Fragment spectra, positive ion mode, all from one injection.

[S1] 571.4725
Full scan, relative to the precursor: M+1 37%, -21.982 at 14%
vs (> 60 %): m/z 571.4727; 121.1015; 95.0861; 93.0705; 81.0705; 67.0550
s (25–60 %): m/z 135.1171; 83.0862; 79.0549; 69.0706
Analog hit: DG 36:6 | [M+H]+ | delta -42.0106 | -C2H2O. Formula C37H62O4, [M+H]+. The formula is firmer than the structure. Observed at 832 s.

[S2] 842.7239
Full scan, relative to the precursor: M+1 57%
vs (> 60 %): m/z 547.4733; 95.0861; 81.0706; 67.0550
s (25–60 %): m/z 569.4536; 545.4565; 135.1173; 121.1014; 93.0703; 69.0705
Ion formula probably C53H96NO6+. Observed at 833 s.

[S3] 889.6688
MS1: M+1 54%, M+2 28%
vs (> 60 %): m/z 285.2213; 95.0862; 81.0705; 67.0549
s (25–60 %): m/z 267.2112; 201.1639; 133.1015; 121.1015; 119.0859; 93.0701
Ion formula probably C55H94KO6+. Observed at 835 s.

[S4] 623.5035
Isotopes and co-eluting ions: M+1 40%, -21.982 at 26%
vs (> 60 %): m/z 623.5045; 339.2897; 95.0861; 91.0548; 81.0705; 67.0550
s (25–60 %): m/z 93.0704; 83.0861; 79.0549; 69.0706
Ion formula C41H67O4+; adduct and structure open. Class: Glycerolipids. (p = 0.97). Observed at 829 s.

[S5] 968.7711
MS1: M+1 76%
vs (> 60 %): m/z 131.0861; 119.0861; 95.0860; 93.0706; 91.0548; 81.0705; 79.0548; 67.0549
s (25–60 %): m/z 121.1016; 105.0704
Ion C63H102NO6+, likely [M+NH4]+ of C63H98O6; structure open. Class: Glycerolipids. (p = 0.96). Observed at 831 s.

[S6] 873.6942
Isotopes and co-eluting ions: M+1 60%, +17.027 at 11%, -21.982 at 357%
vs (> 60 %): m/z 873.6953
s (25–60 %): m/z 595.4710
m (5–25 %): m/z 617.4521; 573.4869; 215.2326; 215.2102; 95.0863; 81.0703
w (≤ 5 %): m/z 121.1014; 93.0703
Ion C55H94NaO6+, likely [M+Na]+ of C55H94O6; structure open. Class: Glycerolipids. (p = 0.93). Observed at 836 s.

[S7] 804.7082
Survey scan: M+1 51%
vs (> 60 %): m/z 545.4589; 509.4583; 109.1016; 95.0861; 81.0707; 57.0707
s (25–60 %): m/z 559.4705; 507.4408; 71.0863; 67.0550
[M+NH4]+ of TG 47:3, C50H90O6 (rule-based lipid annotation). Observed at 832 s.

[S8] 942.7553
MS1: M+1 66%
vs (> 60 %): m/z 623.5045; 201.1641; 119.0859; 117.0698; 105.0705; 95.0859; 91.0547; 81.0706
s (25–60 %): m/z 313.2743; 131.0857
Ion C61H100NO6+, likely [M+NH4]+ of C61H96O6; structure open. Class: Glycerolipids. (p = 0.96). Observed at 831 s.

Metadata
Sample origin: Danio rerio
MS platform: Thermo Q Exactive HF-X Orbitrap
Genotype: tango2 mutant
Time: 4 weeks
Method: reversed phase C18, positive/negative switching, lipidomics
Material: muscle
Run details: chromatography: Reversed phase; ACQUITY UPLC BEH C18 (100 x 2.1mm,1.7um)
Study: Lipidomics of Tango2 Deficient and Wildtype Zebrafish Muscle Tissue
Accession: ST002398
